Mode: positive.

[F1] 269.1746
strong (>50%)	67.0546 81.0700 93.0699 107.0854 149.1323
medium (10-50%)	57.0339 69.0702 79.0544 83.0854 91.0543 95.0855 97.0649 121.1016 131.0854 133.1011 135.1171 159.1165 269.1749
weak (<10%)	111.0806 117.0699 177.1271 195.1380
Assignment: Ion formula C15H25O4+; adduct and structure open. RT 4.6 min.
Peaks:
57.0339 = C3H5O+
67.0546 = C5H7+
69.0702 = C5H9+
79.0544 = C6H7+
81.0700 = C6H9+
83.0854 = C6H11+
91.0543 = C7H7+
93.0699 = C7H9+
95.0855 = C7H11+
97.0649 = C6H9O+
107.0854 = C8H11+
111.0806 = C7H11O+
117.0699 = C9H9+
121.1016 = C9H13+
131.0854 = C10H11+
133.1011 = C10H13+
135.1171 = C10H15+
149.1323 = C11H17+
159.1165 = C12H15+
177.1271 = C12H17O+ loss of C3H8O3
195.1380 = C12H19O2+ loss of C3H6O2
269.1749 = precursor

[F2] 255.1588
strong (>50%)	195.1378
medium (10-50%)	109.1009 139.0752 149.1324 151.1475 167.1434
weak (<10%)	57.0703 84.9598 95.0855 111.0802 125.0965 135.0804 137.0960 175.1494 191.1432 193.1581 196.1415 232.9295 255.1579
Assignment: Likely formula C14H22O4 ([M+H]+, ion C14H23O4+). RT 4.7 min.
Peaks:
57.0703 = C4H9+
95.0855 = C7H11+
109.1009 = C8H13+
137.0960 = C9H13O+
139.0752 = C8H11O2+
149.1324 = C11H17+
151.1475 = C11H19+
167.1434 = C11H19O+ loss of C3H4O3
191.1432 = C13H19O+ loss of CH2O2 + H2O
193.1581 = C13H21O+ loss of CH2O3
195.1378 = C12H19O2+ loss of C2H4O2
255.1579 = precursor

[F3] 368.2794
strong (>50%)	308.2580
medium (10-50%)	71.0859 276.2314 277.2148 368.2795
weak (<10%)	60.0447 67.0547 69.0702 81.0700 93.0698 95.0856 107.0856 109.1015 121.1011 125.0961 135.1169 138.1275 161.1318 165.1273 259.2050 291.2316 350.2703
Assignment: Ion formula C21H38NO4+; adduct and structure open. RT 4.8 min.
Peaks:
60.0447 = C2H6NO+
67.0547 = C5H7+
69.0702 = C5H9+
71.0859 = C5H11+
81.0700 = C6H9+
93.0698 = C7H9+
95.0856 = C7H11+
107.0856 = C8H11+
109.1015 = C8H13+
121.1011 = C9H13+
135.1169 = C10H15+
276.2314 = C18H30NO+ loss of C3H8O3
291.2316 = C19H31O2+ loss of C2H7NO2
308.2580 = C19H34NO2+ loss of C2H4O2
368.2795 = precursor

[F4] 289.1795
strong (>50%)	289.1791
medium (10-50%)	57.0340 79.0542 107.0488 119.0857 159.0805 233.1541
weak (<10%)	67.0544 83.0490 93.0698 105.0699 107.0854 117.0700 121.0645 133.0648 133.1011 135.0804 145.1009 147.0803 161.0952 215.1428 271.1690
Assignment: Ion formula C18H25O3+; adduct and structure open. RT 4.9 min.
Peaks:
57.0340 = C3H5O+
67.0544 = C5H7+
79.0542 = C6H7+
83.0490 = C5H7O+
93.0698 = C7H9+
105.0699 = C8H9+
107.0488 = C7H7O+
107.0854 = C8H11+
117.0700 = C9H9+
119.0857 = C9H11+
121.0645 = C8H9O+
133.0648 = C9H9O+
133.1011 = C10H13+
135.0804 = C9H11O+
145.1009 = C11H13+
147.0803 = C10H11O+
159.0805 = C11H11O+
161.0952 = C11H13O+
215.1428 = C15H19O+ loss of C3H6O2
233.1541 = C15H21O2+ loss of C3H4O
271.1690 = C18H23O2+ loss of H2O
289.1791 = precursor

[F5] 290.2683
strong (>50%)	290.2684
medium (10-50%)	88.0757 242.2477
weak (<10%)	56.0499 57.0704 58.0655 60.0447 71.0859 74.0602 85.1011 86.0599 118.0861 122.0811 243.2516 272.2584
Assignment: Ion formula C16H36NO3+; adduct and structure open. Likely class: Organonitrogen compounds. RT 5.0 min.
Peaks:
56.0499 = C3H6N+
57.0704 = C4H9+
58.0655 = C3H8N+
71.0859 = C5H11+
74.0602 = C3H8NO+
86.0599 = C4H8NO+
88.0757 = C4H10NO+
118.0861 = C5H12NO2+
122.0811 = C4H12NO3+
242.2477 = C15H32NO+ loss of CH4O2
272.2584 = C16H34NO2+ loss of H2O
290.2684 = precursor

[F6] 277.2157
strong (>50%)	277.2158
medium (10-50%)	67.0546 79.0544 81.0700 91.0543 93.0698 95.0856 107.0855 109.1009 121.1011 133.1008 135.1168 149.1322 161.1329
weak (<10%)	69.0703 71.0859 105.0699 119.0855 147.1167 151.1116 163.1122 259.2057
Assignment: Ion formula C18H29O2+; adduct and structure open. RT 5.1 min.
Peaks:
67.0546 = C5H7+
69.0703 = C5H9+
71.0859 = C5H11+
79.0544 = C6H7+
81.0700 = C6H9+
91.0543 = C7H7+
93.0698 = C7H9+
95.0856 = C7H11+
105.0699 = C8H9+
107.0855 = C8H11+
109.1009 = C8H13+
119.0855 = C9H11+
121.1011 = C9H13+
133.1008 = C10H13+
135.1168 = C10H15+
147.1167 = C11H15+
149.1322 = C11H17+
151.1116 = C10H15O+
161.1329 = C12H17+
163.1122 = C11H15O+
259.2057 = C18H27O+ loss of H2O
277.2158 = precursor

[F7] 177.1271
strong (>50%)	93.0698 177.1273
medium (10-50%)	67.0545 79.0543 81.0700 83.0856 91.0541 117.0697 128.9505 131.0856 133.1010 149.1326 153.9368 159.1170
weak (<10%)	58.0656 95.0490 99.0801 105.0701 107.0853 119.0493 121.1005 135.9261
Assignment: Ion formula C12H17O+; adduct and structure open. RT 5.2 min.
Peaks:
67.0545 = C5H7+
79.0543 = C6H7+ loss of C6H10O
81.0700 = C6H9+ loss of C6H8O
83.0856 = C6H11+ loss of C6H6O
91.0541 = C7H7+ loss of C5H10O
93.0698 = C7H9+ loss of C5H8O
95.0490 = C6H7O+ loss of C6H10
99.0801 = C6H11O+ loss of C6H6
105.0701 = C8H9+ loss of C4H8O
107.0853 = C8H11+ loss of C4H6O
117.0697 = C9H9+ loss of C3H8O
119.0493 = C8H7O+ loss of C4H10
121.1005 = C9H13+ loss of C3H4O
131.0856 = C10H11+ loss of C2H6O
133.1010 = C10H13+ loss of C2H4O
149.1326 = C11H17+ loss of CO
159.1170 = C12H15+ loss of H2O
177.1273 = precursor

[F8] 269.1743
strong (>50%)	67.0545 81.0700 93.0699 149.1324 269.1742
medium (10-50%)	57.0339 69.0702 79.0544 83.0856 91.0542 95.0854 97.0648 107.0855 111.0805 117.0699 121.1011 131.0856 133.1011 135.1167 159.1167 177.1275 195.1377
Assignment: Ion formula C15H25O4+; adduct and structure open. RT 5.3 min.
Peaks:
57.0339 = C3H5O+
67.0545 = C5H7+
69.0702 = C5H9+
79.0544 = C6H7+
81.0700 = C6H9+
83.0856 = C6H11+
91.0542 = C7H7+
93.0699 = C7H9+
95.0854 = C7H11+
97.0648 = C6H9O+
107.0855 = C8H11+
111.0805 = C7H11O+
117.0699 = C9H9+
121.1011 = C9H13+
131.0856 = C10H11+
133.1011 = C10H13+
135.1167 = C10H15+
149.1324 = C11H17+
159.1167 = C12H15+
177.1275 = C12H17O+ loss of C3H8O3
195.1377 = C12H19O2+ loss of C3H6O2
269.1742 = precursor

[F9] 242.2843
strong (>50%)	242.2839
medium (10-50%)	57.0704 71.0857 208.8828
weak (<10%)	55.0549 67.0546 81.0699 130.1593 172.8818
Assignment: Ion formula C16H36N+; adduct and structure open. RT 5.3 min.
Peaks:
55.0549 = C4H7+
57.0704 = C4H9+
71.0857 = C5H11+
130.1593 = C8H20N+
242.2839 = precursor

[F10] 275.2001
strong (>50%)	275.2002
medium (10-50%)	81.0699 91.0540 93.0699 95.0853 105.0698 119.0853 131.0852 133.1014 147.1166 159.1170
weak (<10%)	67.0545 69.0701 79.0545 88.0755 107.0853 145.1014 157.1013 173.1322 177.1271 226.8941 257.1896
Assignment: Ion formula C18H27O2+; adduct and structure open. Likely class: Fatty Acyls. RT 5.4 min.
Peaks:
67.0545 = C5H7+
69.0701 = C5H9+
79.0545 = C6H7+
81.0699 = C6H9+
91.0540 = C7H7+
93.0699 = C7H9+
95.0853 = C7H11+
105.0698 = C8H9+
107.0853 = C8H11+
119.0853 = C9H11+
131.0852 = C10H11+
133.1014 = C10H13+
145.1014 = C11H13+
147.1166 = C11H15+
157.1013 = C12H13+
159.1170 = C12H15+
173.1322 = C13H17+
177.1271 = C12H17O+ loss of C6H10O
257.1896 = C18H25O+ loss of H2O
275.2002 = precursor

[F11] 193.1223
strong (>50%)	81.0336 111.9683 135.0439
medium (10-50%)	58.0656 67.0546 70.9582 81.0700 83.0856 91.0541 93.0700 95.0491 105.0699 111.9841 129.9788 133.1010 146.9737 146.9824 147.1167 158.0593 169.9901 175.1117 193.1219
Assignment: Ion formula C12H17O2+; adduct and structure open. RT 5.4 min.
Ranked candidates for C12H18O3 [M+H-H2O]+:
2-furan-octanoic acid, O=C(O)CCCCCCCc1ccco1 46%
Jasmonic acid, CCC=CCC1C(=O)CCC1CC(=O)O 5%
other 49%
Peaks:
67.0546 = C5H7+
81.0336 = C5H5O+
81.0700 = C6H9+
83.0856 = C6H11+
91.0541 = C7H7+
93.0700 = C7H9+
95.0491 = C6H7O+ loss of C6H10O
105.0699 = C8H9+ loss of C4H8O2
133.1010 = C10H13+ loss of C2H4O2
135.0439 = C8H7O2+ loss of C4H10
147.1167 = C11H15+ loss of CH2O2
175.1117 = C12H15O+ loss of H2O
193.1219 = precursor

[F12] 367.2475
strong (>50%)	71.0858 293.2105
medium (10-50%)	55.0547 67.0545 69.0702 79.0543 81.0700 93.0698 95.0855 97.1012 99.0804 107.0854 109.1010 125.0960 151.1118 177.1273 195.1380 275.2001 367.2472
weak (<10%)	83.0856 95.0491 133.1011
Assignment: Best ion formula, uncertain: C21H35O5+. RT 5.4 min.
Peaks:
55.0547 = C4H7+
67.0545 = C5H7+
69.0702 = C5H9+
71.0858 = C5H11+
79.0543 = C6H7+
81.0700 = C6H9+
83.0856 = C6H11+
93.0698 = C7H9+
95.0491 = C6H7O+
95.0855 = C7H11+
97.1012 = C7H13+
99.0804 = C6H11O+
107.0854 = C8H11+
109.1010 = C8H13+
125.0960 = C8H13O+
133.1011 = C10H13+
151.1118 = C10H15O+
177.1273 = C12H17O+
195.1380 = C12H19O2+
275.2001 = C18H27O2+ loss of C3H8O3
293.2105 = C18H29O3+ loss of C3H6O2
367.2472 = precursor

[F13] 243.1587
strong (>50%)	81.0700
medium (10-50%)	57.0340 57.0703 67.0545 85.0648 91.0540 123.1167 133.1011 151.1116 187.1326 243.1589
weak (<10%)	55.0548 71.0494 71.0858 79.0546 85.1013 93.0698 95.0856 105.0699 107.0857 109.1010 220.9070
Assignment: Ion formula C13H23O4+; adduct and structure open. RT 5.4 min.
Ranked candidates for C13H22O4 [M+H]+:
O=C(CCCCCCCC1CO1)OCC1CO1 (in silico) 8%
other 92%
Peaks:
57.0340 = C3H5O+
57.0703 = C4H9+
67.0545 = C5H7+
71.0494 = C4H7O+
71.0858 = C5H11+
81.0700 = C6H9+
85.0648 = C5H9O+
85.1013 = C6H13+
91.0540 = C7H7+
95.0856 = C7H11+
105.0699 = C8H9+
109.1010 = C8H13+
123.1167 = C9H15+
133.1011 = C10H13+
151.1116 = C10H15O+ loss of C3H8O3
187.1326 = C10H19O3+ loss of C3H4O
243.1589 = precursor

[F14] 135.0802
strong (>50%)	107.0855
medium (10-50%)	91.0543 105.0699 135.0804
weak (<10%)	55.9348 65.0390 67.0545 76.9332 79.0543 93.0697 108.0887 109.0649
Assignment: Likely formula C9H10O ([M+H]+, ion C9H11O+). RT 5.5 min.
Ranked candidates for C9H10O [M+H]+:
3,4-Dimethylbenzaldehyde, Cc1ccc(C=O)cc1C 15%
2,4-Dimethylbenzaldehyde, Cc1ccc(C=O)c(C)c1 7%
3,5-Dimethylbenzaldehyde, Cc1cc(C)cc(C=O)c1 4%
other 74%
Peaks:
79.0543 = C6H7+ loss of C3H4O
91.0543 = C7H7+ loss of C2H4O
93.0697 = C7H9+ loss of C2H2O
105.0699 = C8H9+ loss of CH2O
107.0855 = C8H11+ loss of CO
135.0804 = precursor

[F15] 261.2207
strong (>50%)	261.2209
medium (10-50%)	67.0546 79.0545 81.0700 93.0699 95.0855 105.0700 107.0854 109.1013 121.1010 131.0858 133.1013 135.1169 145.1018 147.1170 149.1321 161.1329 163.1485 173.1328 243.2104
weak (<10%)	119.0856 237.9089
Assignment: Ion formula C18H29O+; adduct and structure open. RT 5.6 min.
Peaks:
67.0546 = C5H7+
79.0545 = C6H7+
81.0700 = C6H9+
93.0699 = C7H9+
95.0855 = C7H11+
105.0700 = C8H9+
107.0854 = C8H11+
109.1013 = C8H13+
119.0856 = C9H11+
121.1010 = C9H13+
131.0858 = C10H11+
133.1013 = C10H13+
135.1169 = C10H15+
145.1018 = C11H13+
147.1170 = C11H15+
149.1321 = C11H17+
161.1329 = C12H17+
163.1485 = C12H19+ loss of C6H10O
173.1328 = C13H17+ loss of C5H12O
243.2104 = C18H27+ loss of H2O
261.2209 = precursor

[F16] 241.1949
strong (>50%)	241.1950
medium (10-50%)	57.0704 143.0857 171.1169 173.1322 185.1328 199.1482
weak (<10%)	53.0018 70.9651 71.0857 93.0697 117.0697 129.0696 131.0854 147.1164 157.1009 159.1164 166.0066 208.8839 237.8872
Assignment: Ion formula C18H25+; adduct and structure open. RT 5.6 min.
Peaks:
57.0704 = C4H9+
71.0857 = C5H11+
93.0697 = C7H9+
117.0697 = C9H9+
129.0696 = C10H9+
131.0854 = C10H11+
143.0857 = C11H11+ loss of C7H14
147.1164 = C11H15+ loss of C7H10
157.1009 = C12H13+ loss of C6H12
159.1164 = C12H15+ loss of C6H10
171.1169 = C13H15+ loss of C5H10
173.1322 = C13H17+ loss of C5H8
185.1328 = C14H17+ loss of C4H8
199.1482 = C15H19+ loss of C3H6
241.1950 = precursor

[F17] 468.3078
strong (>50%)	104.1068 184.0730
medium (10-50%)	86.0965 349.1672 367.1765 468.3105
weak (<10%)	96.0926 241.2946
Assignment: LPC 14:0, C22H46NO7P, [M+H]+; lysophosphatidylcholine by its class-specific fragments. RT 5.6 min.
Peaks:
86.0965 = C5H12N+
104.1068 = C5H14NO+
184.0730 = C5H15NO4P+
468.3105 = precursor

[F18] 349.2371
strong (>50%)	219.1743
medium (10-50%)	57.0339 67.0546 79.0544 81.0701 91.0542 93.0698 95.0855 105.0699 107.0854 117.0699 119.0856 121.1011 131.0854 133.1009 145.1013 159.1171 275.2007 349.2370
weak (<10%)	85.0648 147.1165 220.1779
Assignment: Ion formula C21H33O4+; adduct and structure open. RT 5.6 min.
Peaks:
57.0339 = C3H5O+
67.0546 = C5H7+
79.0544 = C6H7+
81.0701 = C6H9+
85.0648 = C5H9O+
91.0542 = C7H7+
93.0698 = C7H9+
95.0855 = C7H11+
105.0699 = C8H9+
107.0854 = C8H11+
117.0699 = C9H9+
119.0856 = C9H11+
121.1011 = C9H13+
131.0854 = C10H11+
133.1009 = C10H13+
145.1013 = C11H13+
147.1165 = C11H15+
159.1171 = C12H15+
219.1743 = C15H23O+
275.2007 = C18H27O2+ loss of C3H6O2
349.2370 = precursor

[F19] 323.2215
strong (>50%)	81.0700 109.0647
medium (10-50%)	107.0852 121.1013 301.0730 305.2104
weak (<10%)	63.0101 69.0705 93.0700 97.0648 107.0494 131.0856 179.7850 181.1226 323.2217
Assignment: Ion formula C19H31O4+; adduct and structure open. RT 5.7 min.
Peaks:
69.0705 = C5H9+
81.0700 = C6H9+
93.0700 = C7H9+
97.0648 = C6H9O+
107.0494 = C7H7O+
107.0852 = C8H11+
109.0647 = C7H9O+
121.1013 = C9H13+
131.0856 = C10H11+
181.1226 = C11H17O2+
305.2104 = C19H29O3+ loss of H2O
323.2217 = precursor

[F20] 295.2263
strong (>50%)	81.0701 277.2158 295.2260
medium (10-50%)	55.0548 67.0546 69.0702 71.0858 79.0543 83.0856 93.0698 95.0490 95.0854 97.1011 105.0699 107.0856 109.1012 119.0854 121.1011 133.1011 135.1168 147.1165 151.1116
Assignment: Ion formula C18H31O3+; adduct and structure open. RT 5.7 min.
Peaks:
55.0548 = C4H7+
67.0546 = C5H7+
69.0702 = C5H9+
71.0858 = C5H11+
79.0543 = C6H7+
81.0701 = C6H9+
83.0856 = C6H11+
93.0698 = C7H9+
95.0490 = C6H7O+
95.0854 = C7H11+
97.1011 = C7H13+
105.0699 = C8H9+
107.0856 = C8H11+
109.1012 = C8H13+
119.0854 = C9H11+
121.1011 = C9H13+
133.1011 = C10H13+
135.1168 = C10H15+
147.1165 = C11H15+
151.1116 = C10H15O+
277.2158 = C18H29O2+ loss of H2O
295.2260 = precursor

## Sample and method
Organism: Mus musculus
Mass spectrometer: Q Exactive
Study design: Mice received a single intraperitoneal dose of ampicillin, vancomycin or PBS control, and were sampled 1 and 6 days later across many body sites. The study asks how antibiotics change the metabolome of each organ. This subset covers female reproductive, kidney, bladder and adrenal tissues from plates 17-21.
Material: adrenal gland
Method: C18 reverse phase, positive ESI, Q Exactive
Extract: methanol-water (1:1)
Sex: female
Data set: ABX 3D Mouse Plates 17-21
Keywords: Antibiotics, mouse models
